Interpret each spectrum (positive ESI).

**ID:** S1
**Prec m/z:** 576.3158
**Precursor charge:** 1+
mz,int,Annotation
335.1852,66,C19H27O5+
309.1692,113,C17H25O5+
291.1587,333,C17H23O4+
265.1433,164,C15H21O4+
173.0960,36,
161.0961,67,C11H13O+
135.0804,99,C9H11O+
113.0597,999,C6H9O2+
87.0441,617,C4H7O2+
-> Level 3: related to the [M+NH4]+ ion of a known compound, C=C(C)C(=O)OCCOCCOCCOc1ccc(C(C)(C)c2ccc(OCCOCCOCCOC(=O)C(=C)C)cc2)cc1, with -C4H6O (-70.0419 Da). Formula C31H42O9, [M+NH4]+. Treat the relationship as a lead only. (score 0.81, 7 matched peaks). Retention 330 s.

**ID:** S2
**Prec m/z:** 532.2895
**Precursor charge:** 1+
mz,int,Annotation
291.1585,370,C17H23O4+
265.1431,309,C15H21O4+
221.1172,66,C13H17O3+
161.0960,60,C11H13O+
135.0803,133,C9H11O+
113.0596,999,C6H9O2+
87.0440,644,C4H7O2+
-> Likely formula C29H38O8 ([M+NH4]+, ion C29H42NO8+). Estimated probability 0.99. Retention 331 s.
Chance of each structure for C29H38O8 [M+NH4]+: C=C(C)C(=O)OCCOCCOc1ccc(C(C)(C)c2ccc(OCCOCCOC(C)=O)cc2)cc1 (in silico) (22%); not listed (78%)

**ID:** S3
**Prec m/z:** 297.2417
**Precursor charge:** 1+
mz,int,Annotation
279.2314,104,C18H31O2+ (H2O lost)
251.2366,177,C17H31O+ (CH2O2 lost)
183.1378,999,C11H19O2+
169.1586,151,C11H21O+
153.1273,54,C10H17O+
141.1272,58,C9H17O+
135.1167,49,C10H15+
121.1011,67,C9H13+
109.1011,84,C8H13+
107.0855,42,C8H11+
95.0854,157,C7H11+
93.0698,45,C7H9+
83.0856,40,C6H11+
81.0700,136,C6H9+
-> Ion formula C18H33O3+; adduct and structure open. Estimated probability 0.99. Retention 333 s.

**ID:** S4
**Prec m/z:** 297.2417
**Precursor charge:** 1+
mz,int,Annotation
279.2315,375,C18H31O2+ (H2O lost)
261.2211,305,C18H29O+ (2 H2O lost)
243.2106,288,C18H27+ (3 H2O lost)
233.2263,844,C17H29+ (CH2O2 + H2O lost)
167.1430,292,C11H19O+
149.1324,330,C11H17+
135.1167,726,C10H15+
121.1011,999,C9H13+
109.1012,404,C8H13+
107.0855,536,C8H11+
95.0855,802,C7H11+
93.0699,489,C7H9+
83.0856,459,C6H11+
81.0700,821,C6H9+
-> Ion formula C18H33O3+; adduct and structure open. Estimated probability 1.00. Retention 339 s.

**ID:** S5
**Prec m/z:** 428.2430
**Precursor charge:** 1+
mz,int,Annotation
291.1588,121,C17H23O4+
161.0962,999,C11H13O+
133.0648,55,C9H9O+
113.0597,465,C6H9O2+
-> Ion formula C25H34NO5+; adduct and structure open. Estimated probability 0.96. Retention 343 s.

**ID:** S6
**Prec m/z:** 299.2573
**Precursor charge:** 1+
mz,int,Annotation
299.2578,813,C18H35O3+ precursor
263.2367,366,C18H31O+ (2 H2O lost)
245.2261,428,C18H29+ (3 H2O lost)
127.1116,487,C8H15O+
123.1167,314,C9H15+
121.1011,362,C9H13+
113.0960,506,C7H13O+
111.1168,498,C8H15+
109.1012,530,C8H13+
97.1011,999,C7H13+
95.0855,791,C7H11+
85.1012,560,C6H13+
83.0856,911,C6H11+
81.0700,593,C6H9+
-> Ion formula C18H35O3+; adduct and structure open. Estimated probability 1.00. Retention 345 s.

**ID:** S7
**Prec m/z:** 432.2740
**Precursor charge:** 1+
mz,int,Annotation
432.2738,250,C25H38NO5+ precursor
314.1739,59,C19H24NO3+
264.1587,999,C15H22NO3+
252.1590,170,C14H22NO3+
164.0703,110,C9H10NO2+
152.0703,34,
134.0597,277,C8H8NO+
121.1009,88,C9H13+
-> Ion formula C25H38NO5+; adduct and structure open. Estimated probability 0.97. Retention 346 s.

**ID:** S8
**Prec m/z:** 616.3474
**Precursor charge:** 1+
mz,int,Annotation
616.3480,106,C34H50NO9+ precursor
335.1851,121,C19H27O5+
291.1588,332,C17H23O4+
161.0964,31,
135.0804,39,
113.0597,999,C6H9O2+
-> Likely formula C34H46O9 ([M+NH4]+, ion C34H50NO9+). Estimated probability 0.96. Retention 354 s.
Chance of each structure for C34H46O9 [M+NH4]+: C#CCOCCOCCOCCOc1ccc(C(C)(C)c2ccc(OCCOCCOCCOC(=O)C(=C)C)cc2)cc1 (in silico) (13%); not listed (87%)

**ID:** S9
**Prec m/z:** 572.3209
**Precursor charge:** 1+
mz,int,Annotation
572.3201,42,C32H46NO8+ precursor
305.1744,60,C18H25O4+
291.1588,171,C17H23O4+
247.1330,37,
161.0961,32,
135.0804,53,C9H11O+
133.0859,39,
127.0753,278,C7H11O2+
113.0597,999,C6H9O2+
89.0598,65,
83.0492,85,C5H7O+
-> Likely formula C32H42O8 ([M+NH4]+, ion C32H46NO8+). Estimated probability 0.98. Retention 359 s.

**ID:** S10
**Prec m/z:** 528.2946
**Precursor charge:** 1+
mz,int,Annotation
431.2346,37,
375.1720,112,
319.1095,63,
291.1588,71,C17H23O4+
247.1335,68,C15H19O3+
135.0809,30,
127.0754,681,C7H11O2+
113.0597,999,C6H9O2+
-> Likely formula C30H38O7 ([M+NH4]+, ion C30H42NO7+). Estimated probability 0.99. Retention 361 s.

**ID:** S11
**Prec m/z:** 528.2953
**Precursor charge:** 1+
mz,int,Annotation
487.2964,33,
431.2341,114,
375.1721,295,
319.1091,143,
291.1589,89,C17H23O4+
263.0459,62,
247.1331,33,
161.0964,32,
127.0754,999,C7H11O2+
113.0597,587,C6H9O2+
83.0493,379,C5H7O+
-> Likely formula C30H38O7 ([M+NH4]+, ion C30H42NO7+). Estimated probability 0.99. Retention 371 s.

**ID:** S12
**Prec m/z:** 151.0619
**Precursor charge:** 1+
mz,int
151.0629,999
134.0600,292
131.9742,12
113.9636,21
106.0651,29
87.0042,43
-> Not annotated. Retention 378 s.

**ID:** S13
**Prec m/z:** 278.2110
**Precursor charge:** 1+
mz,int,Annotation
278.2112,999,C17H28NO2+ precursor
166.0862,752,C9H12NO2+
151.0628,237,C8H9NO2+•
-> 2-Ethylhexyl 4-(dimethylamino)benzoate, CCCCC(CC)COC(=O)c1ccc(N(C)C)cc1; C17H27NO2, [M+H]+. No standard was run. Likely class: Benzene and substituted derivatives. Estimated probability 0.93. Retention 381 s.
Chance of each structure for C17H27NO2 [M+H]+: 2-Ethylhexyl 4-(dimethylamino)benzoate, CCCCC(CC)COC(=O)c1ccc(N(C)C)cc1 (93%); not listed (7%)

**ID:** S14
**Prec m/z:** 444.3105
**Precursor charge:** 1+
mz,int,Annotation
444.3101,611,C27H42NO4+ precursor
332.1857,748,C19H26NO4+
314.1748,999,C19H24NO3+
296.1647,39,
276.1957,198,C17H26NO2+
192.0657,87,C10H10NO3+
164.0707,778,C9H10NO2+
152.0707,110,C8H10NO2+
145.0858,45,C7H13O3+
121.1012,62,C9H13+
109.1013,67,C8H13+
95.0856,47,C7H11+
93.0701,34,
81.0701,72,C6H9+
-> Ion formula C27H42NO4+; adduct and structure open. Estimated probability 0.99. Retention 384 s.

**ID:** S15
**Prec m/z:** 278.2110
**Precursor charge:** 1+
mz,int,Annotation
278.2113,999,C17H28NO2+ precursor
166.0864,701,C9H12NO2+
151.0629,238,C8H9NO2+•
-> 2-Ethylhexyl 4-(dimethylamino)benzoate, CCCCC(CC)COC(=O)c1ccc(N(C)C)cc1; C17H27NO2, [M+H]+. No standard was run. Estimated probability 0.93. Retention 386 s.
Chance of each structure for C17H27NO2 [M+H]+: 2-Ethylhexyl 4-(dimethylamino)benzoate, CCCCC(CC)COC(=O)c1ccc(N(C)C)cc1 (93%); not listed (7%)

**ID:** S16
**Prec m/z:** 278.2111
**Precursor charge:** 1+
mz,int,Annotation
278.2113,999,C17H28NO2+ precursor
166.0863,641,C9H12NO2+
151.0628,193,C8H9NO2+•
-> 2-Ethylhexyl 4-(dimethylamino)benzoate, CCCCC(CC)COC(=O)c1ccc(N(C)C)cc1; C17H27NO2, [M+H]+. No standard was run. Estimated probability 0.93. Retention 392 s.
Chance of each structure for C17H27NO2 [M+H]+: 2-Ethylhexyl 4-(dimethylamino)benzoate, CCCCC(CC)COC(=O)c1ccc(N(C)C)cc1 (93%); not listed (7%)

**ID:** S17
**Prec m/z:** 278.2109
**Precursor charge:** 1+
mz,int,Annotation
278.2113,999,C17H28NO2+ precursor
166.0863,744,C9H12NO2+
151.0629,234,C8H9NO2+•
-> 2-Ethylhexyl 4-(dimethylamino)benzoate, CCCCC(CC)COC(=O)c1ccc(N(C)C)cc1; C17H27NO2, [M+H]+. No standard was run. Estimated probability 0.93. Retention 398 s.
Chance of each structure for C17H27NO2 [M+H]+: 2-Ethylhexyl 4-(dimethylamino)benzoate, CCCCC(CC)COC(=O)c1ccc(N(C)C)cc1 (93%); not listed (7%)

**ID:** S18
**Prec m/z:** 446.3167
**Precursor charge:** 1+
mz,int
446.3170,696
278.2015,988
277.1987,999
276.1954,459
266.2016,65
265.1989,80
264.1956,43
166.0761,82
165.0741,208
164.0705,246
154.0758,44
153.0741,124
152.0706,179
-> No annotation. Retention 403 s.

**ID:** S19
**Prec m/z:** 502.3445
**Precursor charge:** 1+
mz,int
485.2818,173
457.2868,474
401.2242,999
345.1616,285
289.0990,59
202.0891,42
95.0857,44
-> No annotation. Retention 420 s.

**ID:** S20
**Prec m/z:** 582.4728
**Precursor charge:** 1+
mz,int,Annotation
582.4739,457,C34H64NO6+ precursor
394.3678,40,C25H48NO2+
368.3525,999,C23H46NO2+
311.2940,542,C20H39O2+
123.1168,253,C9H15+
115.0389,69,C5H7O3+
102.0914,294,C5H12NO+
84.0809,56,C5H10N+
81.0701,116,C6H9+
-> Ion formula C34H64NO6+; adduct and structure open. Estimated probability 0.93. Retention 421 s.

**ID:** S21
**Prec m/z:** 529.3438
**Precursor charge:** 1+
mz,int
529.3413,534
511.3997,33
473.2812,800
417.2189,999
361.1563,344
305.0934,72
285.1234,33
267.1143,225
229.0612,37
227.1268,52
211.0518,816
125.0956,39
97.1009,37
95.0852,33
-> Not annotated. Retention 431 s.

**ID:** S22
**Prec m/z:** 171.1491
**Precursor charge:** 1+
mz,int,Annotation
171.1491,999,C9H19N2O+ precursor
147.9690,33,
100.1120,232,C6H14N+ (C3H5NO lost)
89.0710,685,C3H9N2O+ (C6H10 lost)
83.0856,80,C6H11+ (C3H8N2O lost)
-> Likely formula C9H18N2O ([M+H]+, ion C9H19N2O+). Estimated probability 0.98. Retention 434 s.
Chance of each structure for C9H18N2O [M+H]+: 1-Cyclohexyl-3-ethylurea, CCNC(=O)NC1CCCCC1 (24%); 2-amino-N-cyclohexylpropanamide, CC(N)C(=O)NC1CCCCC1 (7%); not listed (69%)

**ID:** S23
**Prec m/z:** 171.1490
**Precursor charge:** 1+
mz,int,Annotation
171.1491,999,C9H19N2O+ precursor
147.9688,43,
100.1119,250,C6H14N+ (C3H5NO lost)
89.0710,584,C3H9N2O+ (C6H10 lost)
83.0856,87,C6H11+ (C3H8N2O lost)
-> Likely formula C9H18N2O ([M+H]+, ion C9H19N2O+). Estimated probability 0.98. Retention 442 s.
Chance of each structure for C9H18N2O [M+H]+: 1-Cyclohexyl-3-ethylurea, CCNC(=O)NC1CCCCC1 (24%); 2-amino-N-cyclohexylpropanamide, CC(N)C(=O)NC1CCCCC1 (7%); not listed (69%)

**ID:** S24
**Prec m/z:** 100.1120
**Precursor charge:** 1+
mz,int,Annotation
100.1120,999,C6H14N+ precursor
91.9249,11,
91.1013,13,
85.0887,13,
83.0856,194,C6H11+ (NH3 lost)
83.0602,19,
82.0652,76,
-> Ion formula C6H14N+; adduct and structure open. Estimated probability 1.00. Retention 443 s.

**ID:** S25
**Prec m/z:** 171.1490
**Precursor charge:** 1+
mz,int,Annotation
171.1491,999,C9H19N2O+ precursor
147.9691,62,
100.1120,235,C6H14N+ (C3H5NO lost)
89.0709,589,C3H9N2O+ (C6H10 lost)
83.0854,101,C6H11+ (C3H8N2O lost)
-> Likely formula C9H18N2O ([M+H]+, ion C9H19N2O+). Estimated probability 0.98. Retention 449 s.
Chance of each structure for C9H18N2O [M+H]+: 1-Cyclohexyl-3-ethylurea, CCNC(=O)NC1CCCCC1 (24%); 2-amino-N-cyclohexylpropanamide, CC(N)C(=O)NC1CCCCC1 (7%); not listed (69%)

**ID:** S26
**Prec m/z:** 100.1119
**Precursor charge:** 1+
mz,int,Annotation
100.1120,999,C6H14N+ precursor
83.0855,215,C6H11+ (NH3 lost)
82.0654,28,
-> Ion formula C6H14N+; adduct and structure open. Estimated probability 1.00. Retention 450 s.

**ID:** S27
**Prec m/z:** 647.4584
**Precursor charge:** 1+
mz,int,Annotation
647.4590,999,C42H64O3P+ precursor
591.3986,24,C38H56O3P+ (C4H8 lost)
441.2919,89,
403.2408,11,C24H36O3P+
385.2289,28,
347.1772,122,C20H28O3P+
329.1664,14,
291.1140,140,C16H20O3P+
235.0518,93,C12H12O3P+
189.1636,22,C14H21+
161.1327,11,C12H17+
147.1168,156,C11H15+
133.1012,12,C10H13+
91.0542,15,C7H7+
-> Likely formula C42H63O3P ([M+H]+, ion C42H64O3P+). Estimated probability 0.94. Retention 454 s.
Chance of each structure for C42H63O3P [M+H]+: Irgafos 168, CC(C)(C)c1ccc(OP(Oc2ccc(C(C)(C)C)cc2C(C)(C)C)Oc2ccc(C(C)(C)C)cc2C(C)(C)C)c(C(C)(C)C)c1 (30%); tris(3,5-ditert-butylphenyl) phosphite, CC(C)(C)c1cc(OP(Oc2cc(C(C)(C)C)cc(C(C)(C)C)c2)Oc2cc(C(C)(C)C)cc(C(C)(C)C)c2)cc(C(C)(C)C)c1 (7%); not listed (63%)

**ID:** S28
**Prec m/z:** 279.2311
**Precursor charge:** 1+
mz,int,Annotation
279.2319,548,C18H31O2+ precursor
173.1325,110,
149.0960,66,C10H13O+
137.1324,154,C10H17+
135.1166,146,C10H15+
123.1168,313,C9H15+
121.1010,181,C9H13+
109.1012,589,C8H13+
107.0854,147,C8H11+
95.0855,999,C7H11+
93.0699,195,C7H9+
83.0856,118,C6H11+
81.0700,990,C6H9+
79.0543,108,C6H7+
-> [M+H]+ of C18H30O2. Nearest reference: FA 18:3; the fit is partial. Retention 465 s.

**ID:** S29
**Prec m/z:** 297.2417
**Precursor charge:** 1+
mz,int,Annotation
279.2309,196,C18H31O2+ (H2O lost)
261.2216,83,C18H29O+ (2 H2O lost)
251.2364,185,C17H31O+ (CH2O2 lost)
233.2265,66,C17H29+ (CH2O2 + H2O lost)
183.1379,999,C11H19O2+
169.1588,132,C11H21O+
153.1277,118,C10H17O+
135.1169,85,C10H15+
121.1011,84,C9H13+
109.1014,122,C8H13+
95.0853,223,C7H11+
93.0699,86,C7H9+
83.0857,86,C6H11+
81.0700,158,C6H9+
-> Ion formula C18H33O3+; adduct and structure open. Estimated probability 0.99. Retention 467 s.

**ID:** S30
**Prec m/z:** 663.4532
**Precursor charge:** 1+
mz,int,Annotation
663.4531,62,C42H64O4P+ precursor
607.3909,314,C38H56O4P+ (C4H8 lost)
551.3285,496,C34H48O4P+
495.2657,999,C30H40O4P+
439.2032,576,C26H32O4P+
383.1406,449,C22H24O4P+
327.0778,272,
-> [M+H]+ of Tris(2,4-di-tert-butylphenyl)phosphate (C42H63O4P); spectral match. CC(C)(C)c1ccc(OP(=O)(Oc2ccc(C(C)(C)C)cc2C(C)(C)C)Oc2ccc(C(C)(C)C)cc2C(C)(C)C)c(C(C)(C)C)c1. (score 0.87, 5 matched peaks). Retention 521 s.

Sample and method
Species: Homo sapiens
MS platform: Q Exactive
Preparation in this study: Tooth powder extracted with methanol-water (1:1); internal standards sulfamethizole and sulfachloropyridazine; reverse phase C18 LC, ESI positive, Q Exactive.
Run details: material: tooth powder; method: C18 reverse phase, ESI positive, Q Exactive; clinical group: no disease reported; extract: methanol-water (1:1)
Data set: phase2 1000 teeth
Tags: Teeth, Stains
Accession: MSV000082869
